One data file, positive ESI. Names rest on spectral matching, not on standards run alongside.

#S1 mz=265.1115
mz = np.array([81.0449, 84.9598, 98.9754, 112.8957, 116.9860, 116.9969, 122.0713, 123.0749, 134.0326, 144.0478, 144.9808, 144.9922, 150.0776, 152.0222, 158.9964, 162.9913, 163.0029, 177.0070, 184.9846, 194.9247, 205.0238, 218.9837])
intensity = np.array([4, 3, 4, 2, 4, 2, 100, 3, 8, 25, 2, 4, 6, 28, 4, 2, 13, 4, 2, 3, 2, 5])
ann = ["", "", "", "", "", "", "C6H8N3+", "", "", "C6H10NOS+", "", "", "", "", "", "", "", "", "", "", "", ""]
Annotation: Composition C12H17N4OS+; not identified further. Likely class: Diazines. Observed at 0.3 min.

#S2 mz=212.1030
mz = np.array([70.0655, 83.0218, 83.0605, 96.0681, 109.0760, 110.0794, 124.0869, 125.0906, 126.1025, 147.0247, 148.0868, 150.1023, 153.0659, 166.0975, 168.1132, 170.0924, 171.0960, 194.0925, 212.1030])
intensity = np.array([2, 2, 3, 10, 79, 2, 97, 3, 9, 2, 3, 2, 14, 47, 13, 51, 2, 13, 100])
ann = ["", "", "C4H7N2+", "", "C6H9N2+", "", "C6H10N3+ (C3H4O3 lost)", "", "C6H12N3+ (C3H2O3 lost)", "", "C8H10N3+ (CH2O2 + H2O lost)", "C8H12N3+ (CH2O3 lost)", "C7H9N2O2+ (C2H5NO lost)", "C8H12N3O+ (CH2O2 lost)", "C8H14N3O+ (CO2 lost)", "C7H12N3O2+ (C2H2O lost)", "", "C9H12N3O2+ (H2O lost)", "precursor"]
Annotation: Formula C9H13N3O3, ion [M+H]+. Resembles N-Acetyl-3-methylhistidine (CC(=O)NC(Cc1cncn1C)C(=O)O) but not peak for peak; possibly an isomer. Class: Organic acids and derivatives / Carboxylic acids and derivatives. Observed at 0.3 min.

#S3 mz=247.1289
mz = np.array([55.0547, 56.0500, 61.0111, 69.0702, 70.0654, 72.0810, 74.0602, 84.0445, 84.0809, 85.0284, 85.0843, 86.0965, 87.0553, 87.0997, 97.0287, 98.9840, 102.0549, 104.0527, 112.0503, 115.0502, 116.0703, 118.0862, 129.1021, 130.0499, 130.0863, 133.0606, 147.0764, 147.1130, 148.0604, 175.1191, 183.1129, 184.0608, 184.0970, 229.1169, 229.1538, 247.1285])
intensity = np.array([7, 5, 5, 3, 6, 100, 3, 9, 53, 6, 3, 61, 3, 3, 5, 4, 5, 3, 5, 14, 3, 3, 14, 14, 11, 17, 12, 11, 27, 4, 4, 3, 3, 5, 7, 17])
ann = ["C4H7+", "C3H6N+", "", "", "C4H8N+", "C4H10N+", "", "C4H6NO+", "C5H10N+", "C4H5O2+", "", "C5H12N+", "", "", "C5H5O2+", "", "C4H8NO2+", "", "", "C4H7N2O2+", "", "", "C6H13N2O+", "C5H8NO3+", "C6H12NO2+", "C4H9N2O3+", "C5H11N2O3+", "C6H15N2O2+", "C5H10NO4+ (C5H9NO lost)", "", "C9H15N2O2+ (CH2O2 + H2O lost)", "", "", "", "", "precursor"]
Annotation: C10H19N2O5+; most likely C10H18N2O5 as [M+H]+. No structure assigned. Likely class: Carboxylic acids and derivatives. Observed at 0.3 min.
Structure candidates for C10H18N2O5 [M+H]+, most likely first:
Val-Glu, CC(C)C(N)C(=O)NC(CCC(=O)O)C(=O)O: 0.30
gamma-glutamylvaline, CC(C)C(NC(=O)CCC(N)C(=O)O)C(=O)O: 0.04
other: 0.66

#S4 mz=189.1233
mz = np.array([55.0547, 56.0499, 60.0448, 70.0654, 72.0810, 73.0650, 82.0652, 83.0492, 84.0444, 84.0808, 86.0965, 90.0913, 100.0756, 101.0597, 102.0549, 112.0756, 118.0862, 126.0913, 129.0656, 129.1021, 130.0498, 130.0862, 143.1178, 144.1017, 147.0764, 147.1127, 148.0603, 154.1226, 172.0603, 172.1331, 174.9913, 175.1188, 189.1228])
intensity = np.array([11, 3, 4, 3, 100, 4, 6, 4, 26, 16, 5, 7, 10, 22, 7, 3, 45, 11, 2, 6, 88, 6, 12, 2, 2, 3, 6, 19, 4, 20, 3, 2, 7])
ann = ["C4H7+", "", "", "", "C4H10N+", "", "C5H8N+", "", "C4H6NO+", "C5H10N+", "C5H12N+", "C4H12NO+ (C4H5NO2 lost)", "C5H10NO+ (C3H7NO2 lost)", "C5H9O2+ (C3H8N2O lost)", "C4H8NO2+ (C4H9NO lost)", "", "C5H12NO2+ (C3H5NO lost)", "C7H12NO+ (CH5NO2 lost)", "", "C6H13N2O+ (C2H4O2 lost)", "C5H8NO3+ (C3H9N lost)", "C6H12NO2+ (C2H5NO lost)", "C7H15N2O+ (CH2O2 lost)", "", "", "", "", "", "", "", "", "", "precursor"]
Annotation: Composition C8H17N2O3+; not identified further. Possibly formed in the source. Observed at 0.3 min.

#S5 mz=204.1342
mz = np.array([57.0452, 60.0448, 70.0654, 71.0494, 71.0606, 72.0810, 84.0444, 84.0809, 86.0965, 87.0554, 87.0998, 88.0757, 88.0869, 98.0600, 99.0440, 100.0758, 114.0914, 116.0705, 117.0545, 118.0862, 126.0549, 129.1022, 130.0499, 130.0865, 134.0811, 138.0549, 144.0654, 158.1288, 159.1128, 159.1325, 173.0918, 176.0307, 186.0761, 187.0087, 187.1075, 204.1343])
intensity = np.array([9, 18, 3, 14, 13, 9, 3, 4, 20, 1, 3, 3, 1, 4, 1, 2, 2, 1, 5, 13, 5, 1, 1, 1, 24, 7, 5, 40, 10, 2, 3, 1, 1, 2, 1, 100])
ann = ["C2H5N2+", "C2H6NO+", "C4H8N+", "C4H7O+", "C3H7N2+", "C4H10N+", "C4H6NO+", "C5H10N+", "C5H12N+", "", "", "C4H10NO+", "", "C5H8NO+", "", "C5H10NO+", "", "", "C5H9O3+ (C3H9N3 lost)", "C5H12NO2+ (C3H6N2O lost)", "C6H8NO2+ (C2H10N2O lost)", "", "", "", "C5H12NO3+ (C3H6N2 lost)", "", "C6H10NO3+ (C2H8N2 lost)", "C7H16N3O+ (CH2O2 lost)", "C7H15N2O2+ (CH3NO lost)", "", "C7H13N2O3+ (CH5N lost)", "", "", "", "", "precursor"]
Annotation: C8H18N3O3+; most likely C8H17N3O3 as [M+H]+. No structure assigned. Observed at 0.4 min.
Structure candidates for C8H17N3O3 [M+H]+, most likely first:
CN=C(NC)NCCCC(O)C(=O)O (in silico): 0.20
other: 0.80

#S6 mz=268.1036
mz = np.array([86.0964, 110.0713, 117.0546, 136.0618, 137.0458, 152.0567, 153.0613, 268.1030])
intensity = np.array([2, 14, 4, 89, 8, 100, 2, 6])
ann = ["", "C5H8N3+", "", "C5H6N5+", "C5H5N4O+", "C5H6N5O+", "", "precursor"]
Annotation: C10H14N5O4+; most likely C10H13N5O4 as [M+H]+. No structure assigned. Likely class: Purine nucleosides. Observed at 0.4 min.
Structure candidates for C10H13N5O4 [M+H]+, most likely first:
2'-Deoxyguanosine, N=c1nc(O)c2ncn(C3CC(O)C(CO)O3)c2[nH]1: 0.14
other: 0.86

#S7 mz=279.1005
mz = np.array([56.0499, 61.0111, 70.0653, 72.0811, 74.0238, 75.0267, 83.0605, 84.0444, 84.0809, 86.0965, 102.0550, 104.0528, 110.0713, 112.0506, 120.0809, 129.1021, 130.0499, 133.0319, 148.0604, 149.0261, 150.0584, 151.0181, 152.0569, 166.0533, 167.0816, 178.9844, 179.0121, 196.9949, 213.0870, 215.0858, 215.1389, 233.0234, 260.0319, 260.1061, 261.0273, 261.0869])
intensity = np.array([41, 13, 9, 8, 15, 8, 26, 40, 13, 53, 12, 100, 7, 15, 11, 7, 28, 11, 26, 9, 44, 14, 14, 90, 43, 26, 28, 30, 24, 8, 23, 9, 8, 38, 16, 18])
ann = ["C3H6N+", "C2H5S+", "C4H8N+", "C4H10N+", "C2H4NO2+", "C3H7S+", "C4H7N2+", "C4H6NO+", "C5H10N+", "C5H12N+", "C4H8NO2+", "C4H10NS+", "", "", "C8H10N+", "C6H13N2O+", "C5H8NO3+", "C5H9O2S+", "C5H10NO4+", "C5H9O3S+", "C5H12NO2S+", "C3H7N2O3S+", "", "C5H12NO3S+", "C8H11N2O2+", "", "C4H7N2O4S+", "", "C9H13N2O4+ (CH6OS lost)", "C9H15N2O2S+ (CH2O2 + H2O lost)", "C10H19N2O3+ (O2S lost)", "", "", "", "", ""]
Annotation: C10H19N2O5S+; most likely C10H18N2O5S as [M+H]+. No structure assigned. Likely class: Carboxylic acids and derivatives. Observed at 0.4 min.

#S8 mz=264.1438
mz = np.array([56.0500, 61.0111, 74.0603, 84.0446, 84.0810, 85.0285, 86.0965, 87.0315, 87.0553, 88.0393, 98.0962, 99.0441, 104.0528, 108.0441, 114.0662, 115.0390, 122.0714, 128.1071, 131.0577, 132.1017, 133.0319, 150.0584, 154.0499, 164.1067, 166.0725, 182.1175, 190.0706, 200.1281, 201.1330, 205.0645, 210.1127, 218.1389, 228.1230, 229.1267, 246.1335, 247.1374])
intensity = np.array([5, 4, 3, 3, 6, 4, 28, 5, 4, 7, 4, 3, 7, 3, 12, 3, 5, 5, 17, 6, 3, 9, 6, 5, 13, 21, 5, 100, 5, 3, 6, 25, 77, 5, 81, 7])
ann = ["C3H6N+", "", "", "", "C5H10N+", "C4H5O2+", "C5H12N+", "", "", "C3H6NO2+", "", "", "", "", "", "", "", "C7H14NO+", "", "C6H14NO2+", "", "", "", "C10H14NO+", "", "C10H16NO2+ (CH6O4 lost)", "C7H12NO5+ (C4H10O lost)", "C10H18NO3+ (CH2O2 + H2O lost)", "", "", "C11H16NO3+ (3 H2O lost)", "C10H20NO4+ (CH2O2 lost)", "C11H18NO4+ (2 H2O lost)", "", "C11H20NO5+ (H2O lost)", ""]
Annotation: C11H22NO6+; most likely C11H21NO6 as [M+H]+. No structure assigned. Likely class: Carboxylic acids and derivatives. Observed at 0.4 min.
Structure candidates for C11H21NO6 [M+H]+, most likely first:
CC(C)CC(NCC(=O)C(O)C(O)CO)C(=O)O: 0.19
CC(C)CC(NCC1(O)OCC(O)C1O)C(=O)O (in silico): 0.06
other: 0.75

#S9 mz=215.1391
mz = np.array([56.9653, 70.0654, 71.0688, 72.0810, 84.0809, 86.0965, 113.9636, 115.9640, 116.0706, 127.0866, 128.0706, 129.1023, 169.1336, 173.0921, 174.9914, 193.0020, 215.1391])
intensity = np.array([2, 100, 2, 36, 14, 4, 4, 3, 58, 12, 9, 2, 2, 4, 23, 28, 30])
ann = ["", "C4H8N+", "", "C4H10N+", "C5H10N+", "C5H12N+", "", "", "C5H10NO2+ (C5H9NO lost)", "C6H11N2O+ (C4H8O2 lost)", "C6H10NO2+ (C4H9NO lost)", "", "", "", "", "", "precursor"]
Annotation: Composition C10H19N2O3+; not identified further. Likely class: Carboxylic acids and derivatives. Possibly an in-source product of S7. Observed at 0.4 min.

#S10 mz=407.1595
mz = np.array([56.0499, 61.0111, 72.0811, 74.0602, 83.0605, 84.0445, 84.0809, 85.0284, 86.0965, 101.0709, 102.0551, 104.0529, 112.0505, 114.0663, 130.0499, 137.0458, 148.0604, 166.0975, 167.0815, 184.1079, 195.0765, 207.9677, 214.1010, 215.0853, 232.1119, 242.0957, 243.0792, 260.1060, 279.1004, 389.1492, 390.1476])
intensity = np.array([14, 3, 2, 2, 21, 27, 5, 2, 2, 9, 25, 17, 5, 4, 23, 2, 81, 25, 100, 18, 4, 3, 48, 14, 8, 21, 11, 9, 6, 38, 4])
ann = ["C3H6N+", "", "", "", "C4H7N2+", "C4H6NO+", "C5H10N+", "", "", "C4H9N2O+", "C4H8NO2+", "C4H10NS+", "C4H6N3O+", "C4H8N3O+", "C5H8NO3+", "", "C5H10NO4+", "C8H12N3O+", "C8H11N2O2+", "C8H14N3O2+", "C9H11N2O3+", "", "C9H16N3OS+", "C9H15N2O2S+", "C9H18N3O2S+", "C10H16N3O2S+", "C10H15N2O3S+", "C10H18N3O3S+", "C10H19N2O5S+", "C15H25N4O6S+ (H2O lost)", ""]
Annotation: C15H27N4O7S+; most likely C15H26N4O7S as [M+H]+. No structure assigned. Observed at 0.4 min.
Structure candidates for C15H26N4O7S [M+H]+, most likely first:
Gln-Met-Glu, CSCCC(NC(=O)C(N)CCC(N)=O)C(=O)NC(CCC(=O)O)C(=O)O: 0.47
other: 0.53

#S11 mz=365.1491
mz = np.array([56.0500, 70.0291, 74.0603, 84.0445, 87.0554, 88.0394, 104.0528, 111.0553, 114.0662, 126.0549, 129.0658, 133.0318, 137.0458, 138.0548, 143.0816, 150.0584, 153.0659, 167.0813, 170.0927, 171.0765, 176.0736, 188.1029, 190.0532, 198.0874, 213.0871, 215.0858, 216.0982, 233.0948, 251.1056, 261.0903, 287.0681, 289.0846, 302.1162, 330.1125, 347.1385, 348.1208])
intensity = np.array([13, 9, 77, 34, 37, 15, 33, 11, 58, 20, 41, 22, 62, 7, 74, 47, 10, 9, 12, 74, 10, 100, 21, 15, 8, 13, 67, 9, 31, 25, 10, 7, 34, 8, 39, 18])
ann = ["C3H6N+", "C3H4NO+", "C3H8NO+", "C4H6NO+", "C3H7N2O+", "C3H6NO2+", "C4H10NS+", "C5H7N2O+", "C4H8N3O+", "C6H8NO2+", "C5H9N2O2+", "C5H9O2S+", "C5H5N4O+", "C7H8NO2+", "C6H11N2O2+", "C5H12NO2S+", "C7H9N2O2+", "C8H11N2O2+", "C7H12N3O2+", "C7H11N2O3+", "C7H14NO2S+", "C7H14N3O3+", "C7H12NO3S+", "C8H12N3O3+", "C9H13N2O4+", "C9H15N2O2S+", "C8H14N3O4+", "C9H17N2O3S+", "C9H19N2O4S+", "C10H17N2O4S+", "", "C11H17N2O5S+ (C2H8N2O lost)", "C12H20N3O4S+ (CH5NO2 lost)", "C13H20N3O5S+ (H2O + NH3 lost)", "C13H23N4O5S+ (H2O lost)", "C13H22N3O6S+ (NH3 lost)"]
Annotation: C13H25N4O6S+; most likely C13H24N4O6S as [M+H]+. No structure assigned. Likely class: Polypeptides. Observed at 0.4 min.
Structure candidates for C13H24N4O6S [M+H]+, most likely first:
Asn-Thr-Met, CSCCC(NC(=O)C(NC(=O)C(N)CC(N)=O)C(C)O)C(=O)O: 0.48
other: 0.52

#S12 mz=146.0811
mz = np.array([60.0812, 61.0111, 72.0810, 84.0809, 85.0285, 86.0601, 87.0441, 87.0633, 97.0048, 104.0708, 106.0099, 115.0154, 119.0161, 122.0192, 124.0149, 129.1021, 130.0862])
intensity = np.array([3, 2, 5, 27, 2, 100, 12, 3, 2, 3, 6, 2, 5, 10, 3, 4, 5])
ann = ["", "", "C4H10N+ (C2H2O3 lost)", "C5H10N+ (CH2O3 lost)", "", "C4H8NO+ (C2H4O2 lost)", "C4H7O2+ (C2H5NO lost)", "", "", "", "", "", "", "", "", "", ""]
Annotation: C6H12NO3+; most likely C6H11NO3 as [M+H]+. No structure assigned. Observed at 0.4 min.

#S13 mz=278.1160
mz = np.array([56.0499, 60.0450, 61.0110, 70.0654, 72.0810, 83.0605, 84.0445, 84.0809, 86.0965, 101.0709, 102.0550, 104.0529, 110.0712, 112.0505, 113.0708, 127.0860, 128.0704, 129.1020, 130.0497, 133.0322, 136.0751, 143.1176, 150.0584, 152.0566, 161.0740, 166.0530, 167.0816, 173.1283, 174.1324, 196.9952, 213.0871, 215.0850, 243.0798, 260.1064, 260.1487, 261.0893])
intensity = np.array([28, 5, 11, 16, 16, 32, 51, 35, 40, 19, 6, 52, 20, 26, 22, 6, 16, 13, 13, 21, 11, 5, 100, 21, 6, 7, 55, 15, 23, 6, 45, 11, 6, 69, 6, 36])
ann = ["C3H6N+", "C2H6NO+", "C2H5S+", "C4H8N+", "C4H10N+", "C4H7N2+", "C4H6NO+", "C5H10N+", "C5H12N+", "C4H9N2O+", "C4H8NO2+", "C4H10NS+", "C5H8N3+", "C4H6N3O+", "C5H9N2O+", "C6H11N2O+", "C6H10NO2+", "C6H13N2O+", "C5H8NO3+", "C5H9O2S+", "C8H10NO+", "C7H15N2O+", "C5H12NO2S+", "", "C6H13N2OS+", "C5H12NO3S+", "C8H11N2O2+", "C8H17N2O2+", "", "", "C9H13N2O4+ (CH7NS lost)", "C9H15N2O2S+ (CH5NO2 lost)", "C10H15N2O3S+ (H2O + NH3 lost)", "C10H18N3O3S+ (H2O lost)", "", "C10H17N2O4S+ (NH3 lost)"]
Annotation: C10H20N3O4S+; most likely C10H19N3O4S as [M+H]+. No structure assigned. Likely class: Carboxylic acids and derivatives. Observed at 0.4 min.
Structure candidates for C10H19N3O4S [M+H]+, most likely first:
Gln-Met, CSCCC(NC(=O)C(N)CCC(N)=O)C(=O)O: 0.23
other: 0.77

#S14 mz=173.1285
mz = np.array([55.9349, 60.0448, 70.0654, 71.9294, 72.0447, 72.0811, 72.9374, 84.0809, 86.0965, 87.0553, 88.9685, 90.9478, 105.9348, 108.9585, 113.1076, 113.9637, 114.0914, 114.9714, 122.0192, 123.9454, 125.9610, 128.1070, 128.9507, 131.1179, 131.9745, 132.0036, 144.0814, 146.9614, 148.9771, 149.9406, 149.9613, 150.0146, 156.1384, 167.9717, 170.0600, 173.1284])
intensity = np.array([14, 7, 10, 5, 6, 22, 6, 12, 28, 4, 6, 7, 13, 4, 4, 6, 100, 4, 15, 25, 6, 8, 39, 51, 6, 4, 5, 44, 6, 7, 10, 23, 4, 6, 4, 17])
ann = ["", "C2H6NO+", "C4H8N+", "", "C3H6NO+", "C4H10N+", "", "C5H10N+ (C3H7NO2 lost)", "C5H12N+ (C3H5NO2 lost)", "", "", "", "", "", "C6H13N2+ (C2H4O2 lost)", "", "C6H12NO+ (C2H5NO lost)", "", "", "", "", "C7H14NO+ (CH3NO lost)", "", "C6H15N2O+ (C2H2O lost)", "", "", "", "", "", "", "", "", "", "", "", "precursor"]
Annotation: Composition C8H17N2O2+; not identified further. Likely class: Carboxylic acids and derivatives. Possibly formed in the source. Observed at 0.5 min.

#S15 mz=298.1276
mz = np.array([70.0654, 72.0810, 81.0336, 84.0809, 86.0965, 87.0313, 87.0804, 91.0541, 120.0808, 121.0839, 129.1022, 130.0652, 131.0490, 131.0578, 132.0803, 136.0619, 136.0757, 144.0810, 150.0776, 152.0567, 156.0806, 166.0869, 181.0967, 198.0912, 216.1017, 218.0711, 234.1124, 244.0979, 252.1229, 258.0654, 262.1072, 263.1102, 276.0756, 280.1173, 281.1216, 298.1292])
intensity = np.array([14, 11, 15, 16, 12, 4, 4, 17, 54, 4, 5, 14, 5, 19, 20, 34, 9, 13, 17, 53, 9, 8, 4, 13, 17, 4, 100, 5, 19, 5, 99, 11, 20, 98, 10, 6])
ann = ["C4H8N+", "C4H10N+", "C5H5O+", "C5H10N+", "C5H12N+", "", "", "C7H7+", "C8H10N+", "", "", "C9H8N+", "C9H7O+", "", "C9H10N+", "", "C8H10NO+", "C10H10N+", "", "", "C11H10N+", "C9H12NO2+", "", "C13H12NO+", "C13H14NO2+ (CH6O4 lost)", "", "C13H16NO3+ (CH2O2 + H2O lost)", "C14H14NO3+ (3 H2O lost)", "C13H18NO4+ (CH2O2 lost)", "", "C14H16NO4+ (2 H2O lost)", "", "", "C14H18NO5+ (H2O lost)", "", "precursor"]
Annotation: C14H20NO6+; most likely C14H19NO6 as [M+H]+. No structure assigned. Likely class: Carboxylic acids and derivatives. Observed at 0.5 min.
Structure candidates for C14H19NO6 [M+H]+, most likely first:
O=C(O)C(Cc1ccccc1)NCC(=O)C(O)C(O)CO: 0.09
O=C(O)C(Cc1ccccc1)NCC1(O)OCC(O)C1O: 0.06
other: 0.85

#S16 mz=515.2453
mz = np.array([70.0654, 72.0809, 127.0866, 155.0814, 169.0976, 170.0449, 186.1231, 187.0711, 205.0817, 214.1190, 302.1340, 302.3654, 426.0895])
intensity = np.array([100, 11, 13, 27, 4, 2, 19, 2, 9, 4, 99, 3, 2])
ann = ["C4H8N+", "C4H10N+", "C6H11N2O+", "C7H11N2O2+", "", "", "C8H16N3O2+", "", "C7H13N2O5+", "", "C12H20N3O6+", "", ""]
Annotation: C21H35N6O9+; most likely C21H34N6O9 as [M+H]+. No structure assigned. Likely class: Carboxylic acids and derivatives. Observed at 0.6 min.
Structure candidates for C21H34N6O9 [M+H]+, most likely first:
CC(C)C(NC(=O)C(N)CC(N)=O)C(=O)N1CCCC1C(=O)NCC(=O)NC(CCC(=O)O)C(=O)O (in silico): 0.21
other: 0.79

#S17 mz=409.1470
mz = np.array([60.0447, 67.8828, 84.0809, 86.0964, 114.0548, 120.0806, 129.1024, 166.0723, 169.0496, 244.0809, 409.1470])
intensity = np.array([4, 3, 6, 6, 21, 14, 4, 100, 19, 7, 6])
ann = ["", "", "C5H10N+", "C5H12N+", "C5H8NO2+", "C8H10N+", "C6H13N2O+", "C6H8N5O+", "C8H9O4+", "C10H14NO6+", "precursor"]
Annotation: Composition C16H21N6O7+; not identified further. Another ion of the same compound would help confirm this. Observed at 0.6 min.

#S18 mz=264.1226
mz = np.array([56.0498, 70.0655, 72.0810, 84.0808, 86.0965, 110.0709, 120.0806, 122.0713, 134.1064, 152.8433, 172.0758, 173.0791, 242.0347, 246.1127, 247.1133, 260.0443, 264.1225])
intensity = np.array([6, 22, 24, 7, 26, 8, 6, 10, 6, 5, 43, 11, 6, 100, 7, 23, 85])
ann = ["C3H6N+", "C4H8N+", "C4H10N+", "C5H10N+", "C5H12N+", "", "C8H10N+", "", "", "", "C11H10NO+ (C3H8O3 lost)", "", "", "C14H16NO3+ (H2O lost)", "", "", "precursor"]
Annotation: Best ion formula, uncertain: C14H18NO4+. Observed at 0.7 min.

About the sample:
Source: Rattus norvegicus
Mass spectrometer: maXis
Study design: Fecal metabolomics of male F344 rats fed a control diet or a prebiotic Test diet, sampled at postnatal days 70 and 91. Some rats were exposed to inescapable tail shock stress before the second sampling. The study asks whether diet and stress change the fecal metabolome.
Material: feces
Method: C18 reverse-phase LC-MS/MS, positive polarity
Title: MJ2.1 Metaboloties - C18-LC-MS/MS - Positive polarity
Tags: MJ2.1 metabolites
